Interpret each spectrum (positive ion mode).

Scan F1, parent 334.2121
79.0559  36, 86.0590  85 [C4H8NO+], 98.0602  134 [C5H8NO+], 102.0901  45 [C5H12NO+], 124.0750  592 [C7H10NO+], 125.0779  31, 136.0740  32, 136.1128  41, 164.1068  1000 [C10H14NO+], 165.1095  104, 209.1282  68 [C11H17N2O2+], 249.1588  27, 331.2147  48
ID: C18H28N3O3+; most likely C18H27N3O3 as [M+H]+. No structure assigned. RT = 2.9 min.
Candidates for C18H27N3O3 [M+H]+, with the chance of each: O=C1CCCN1C=CCC(CCN1CCCC1=O)N1CCCC1=O (in silico): 7% | O=C1CCCN1C1CC(N2CCCC2=O)CC(N2CCCC2=O)C1 (in silico): 3% | not listed: 90%

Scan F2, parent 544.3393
86.0966  54 [C5H12N+], 104.1064  240 [C5H14NO+], 124.9991  44 [C2H6O4P+], 184.0727  1000 [C5H15NO4P+], 185.0752  62, 483.2492  36, 526.3270  27, 544.3401  169 [precursor]
ID: Level 3: LPC 20:4 | C28H50NO7P | [M+H]+. RT = 6.3 min

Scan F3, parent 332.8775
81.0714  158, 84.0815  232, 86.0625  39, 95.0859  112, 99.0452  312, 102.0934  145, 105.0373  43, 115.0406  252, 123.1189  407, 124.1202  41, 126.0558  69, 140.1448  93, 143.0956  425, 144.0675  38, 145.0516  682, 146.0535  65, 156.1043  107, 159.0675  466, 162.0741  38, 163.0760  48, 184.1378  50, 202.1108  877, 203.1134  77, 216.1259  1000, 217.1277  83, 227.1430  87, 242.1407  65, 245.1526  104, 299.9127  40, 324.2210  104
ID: No annotation. RT = 3.4 min

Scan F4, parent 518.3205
86.0951  40, 104.1069  336 [C5H14NO+], 146.9809  186 [C2H5NaO4P+], 184.0725  34, 313.2725  167 [C19H37O3+], 314.2779  22, 415.2234  29, 459.2473  1000 [C21H41NaO7P+ (loss of C3H9N)], 460.2521  254, 461.2556  56, 478.3276  21, 518.3235  178
ID: Tentative: LPC 16:0 (C24H50NO7P, [M+Na]+). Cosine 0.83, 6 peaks. RT = 6.4 min

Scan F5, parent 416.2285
84.0809  28, 99.0434  38, 102.0907  30, 115.0393  38, 120.0797  27, 123.1171  164 [C9H15+], 129.1010  22, 145.0489  303 [C6H9O4+], 159.0642  48 [C7H11O4+], 162.0795  40, 164.1055  39, 202.1075  1000 [C9H16NO4+], 203.1115  96, 204.1133  28, 216.1225  95 [C10H18NO4+], 228.1235  47 [C11H18NO4+], 331.2163  25, 416.2301  144 [precursor]
ID: C20H34NO8+; most likely C20H33NO8 as [M+H]+. No structure assigned. RT = 3.0 min.
Candidates for C20H33NO8 [M+H]+, with the chance of each: COC(=O)CCC(=O)OC1CC(C)(C)N(CCOC(=O)CCC(=O)O)C(C)(C)C1 (in silico): 21% | not listed: 79%

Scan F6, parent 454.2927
85.1030  53, 93.0669  52, 124.9994  57, 239.2419  49, 257.2473  84 [C16H33O2+], 275.2592  66, 280.2613  101 [C18H34NO+], 282.2756  90, 311.2557  152 [C19H35O3+], 312.2584  71, 313.2722  1000 [C19H37O3+], 314.2797  190
ID: LPE 16:0, C21H44NO7P, [M+H]+; lysophosphatidylethanolamine by its class-specific fragments. RT = 6.3 min

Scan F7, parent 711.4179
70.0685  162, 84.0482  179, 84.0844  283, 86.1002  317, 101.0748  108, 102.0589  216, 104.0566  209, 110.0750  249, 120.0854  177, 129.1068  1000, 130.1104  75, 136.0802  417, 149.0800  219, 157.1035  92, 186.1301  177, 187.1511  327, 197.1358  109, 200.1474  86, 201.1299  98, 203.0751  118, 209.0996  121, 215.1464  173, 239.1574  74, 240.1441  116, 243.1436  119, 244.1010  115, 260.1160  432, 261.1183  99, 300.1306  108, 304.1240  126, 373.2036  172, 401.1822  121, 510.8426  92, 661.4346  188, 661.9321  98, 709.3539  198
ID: No annotation. RT = 3.9 min

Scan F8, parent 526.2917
91.0542  105 [C7H7+], 93.0694  86 [C7H9+], 105.0667  77, 107.0848  72 [C8H11+], 117.0690  91 [C9H9+], 119.0852  161 [C9H11+], 120.9662  227, 123.1137  55, 129.0695  64 [C10H9+], 131.0833  88, 133.1015  110 [C10H13+], 143.0865  55, 159.1160  108 [C12H15+], 164.0086  122, 184.0729  59 [C5H15NO4P+], 195.0006  71, 337.2655  59, 361.2701  120, 383.2589  88, 384.2693  75, 385.2744  1000 [C25H37O3+], 386.2797  332, 481.2312  193 [C25H38O7P+ (loss of C2H7N)], 482.2336  57, 523.2934  81, 524.2923  87
ID: Ion formula C27H45NO7P+; adduct and structure open. RT = 6.1 min

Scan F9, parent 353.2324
83.0491  227 [C5H7O+], 84.0536  84, 91.0539  187 [C7H7+], 93.0687  103 [C7H9+], 101.0597  1000 [C5H9O2+], 105.0707  145, 111.0434  632 [C6H7O2+], 117.0697  173 [C9H9+], 119.0850  353 [C9H11+], 121.0637  97 [C8H9O+], 129.0554  284, 131.0850  157 [C10H11+], 133.1029  135, 135.0800  70 [C9H11O+], 141.0686  75 [C11H9+], 143.0854  271 [C11H11+], 145.0466  63, 145.1003  124 [C11H13+], 147.1150  84, 155.0838  99, 157.1002  285 [C12H13+], 158.1034  66, 167.0862  60, 173.1305  148, 181.0851  176 [C10H13O3+], 183.1153  127 [C14H15+], 185.0957  260 [C13H13O+], 189.1649  285, 191.1442  197, 199.1487  65, 202.1081  65, 203.1079  100, 215.1444  82, 253.1935  120 [C19H25+], 281.1877  75 [C20H25O+ (loss of H8O4)], 317.2103  125 [C20H29O3+ (loss of 2 H2O)]
ID: Ion formula C20H33O5+; adduct and structure open. RT = 4.1 min.
Candidates for C20H32O5 [M+H]+, with the chance of each: PGI2, CCCCCC(O)C=CC1C(O)CC2OC(=CCCCC(=O)O)CC21: 43% | CCCCCC(=O)CCC1C(CC(=O)CCCCC(=O)O)=CCC1O (in silico): 5% | not listed: 52%

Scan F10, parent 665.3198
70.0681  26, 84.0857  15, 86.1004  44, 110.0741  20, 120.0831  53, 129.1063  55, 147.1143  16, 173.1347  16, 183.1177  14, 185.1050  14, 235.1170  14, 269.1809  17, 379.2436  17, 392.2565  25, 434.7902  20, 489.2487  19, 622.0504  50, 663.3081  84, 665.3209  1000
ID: No annotation. RT = 3.8 min

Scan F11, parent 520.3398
86.0964  55 [C5H12N+], 104.1066  222 [C5H14NO+], 124.9988  56 [C2H6O4P+], 184.0727  1000 [C5H15NO4P+], 185.0757  51, 258.1086  30, 337.2740  38, 481.2338  27, 502.3285  41 [C26H49NO6P+ (loss of H2O)], 520.3401  165 [precursor]
ID: Level 3: LPC 18:2 | C26H50NO7P | [M+H]+. RT = 6.2 min

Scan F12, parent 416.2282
81.0715  53, 84.0822  120, 115.0408  160 [C8H5N+•], 120.0802  79 [C8H10N+], 123.1169  293 [C9H15+], 124.1156  48, 129.1020  71, 145.0478  201, 159.0658  295, 202.1068  709 [C9H16NO4+], 203.1122  126, 216.1227  1000 [C10H18NO4+], 217.1235  155, 245.1244  98, 372.8648  56, 416.2280  190 [precursor]
ID: C20H34NO8+; most likely C20H33NO8 as [M+H]+. No structure assigned. RT = 2.9 min

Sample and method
Organism or sample type: Mus musculus
Instrument: impact
Preparation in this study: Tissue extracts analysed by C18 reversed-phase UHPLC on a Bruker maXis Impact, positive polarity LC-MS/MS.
Run details: method: C18 RP-UHPLC positive maXis Impact; treatment: Candida colonization; material: uterus
Keywords: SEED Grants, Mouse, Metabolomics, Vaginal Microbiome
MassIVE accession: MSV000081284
